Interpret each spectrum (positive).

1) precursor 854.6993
86.0969 8 C5H12N+
125.0001 3
184.0733 100 C5H15NO4P+
854.7063 6 C50H97NO7P+ precursor
Interpretation: Lipid: PC O-42:3 (C50H96NO7P, [M+H]+). Sum composition; the individual chains are not resolved. Retention 12.1 min.

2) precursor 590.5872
214.7639 4
236.2371 3
238.2526 10
250.2529 100 C17H32N+
252.2687 2
264.2686 17 C18H34N+
268.2636 16 C17H34NO+
282.2802 3
590.5864 3 C39H76NO2+ precursor
Interpretation: The ion is C39H76NO2+. Confidence 1.00. Retention 12.1 min.

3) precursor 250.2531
56.0501 1 C3H6N+
82.0657 4 C5H8N+
91.0545 2 C7H7+
93.0703 1 C7H9+
96.0810 1 C6H10N+
250.2528 100 C17H32N+ precursor
Interpretation: The ion is C17H32N+. Confidence 0.96. Retention 12.2 min.

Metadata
Source: Mus musculus
Mass spectrometer: Thermo Q Exactive HF-X Orbitrap
Material: liver
Method: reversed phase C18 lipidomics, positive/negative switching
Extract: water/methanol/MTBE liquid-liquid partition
Strain: C57BL/6J
Genotype: wild type
This injection: chromatography: Reversed phase; Acquity BEH C18 (100 x 2.1mm, 1.7um)
Data set: p53 K316P mutation results in increased liver triglyceride levels and increased rates of de novo lipogenesis.
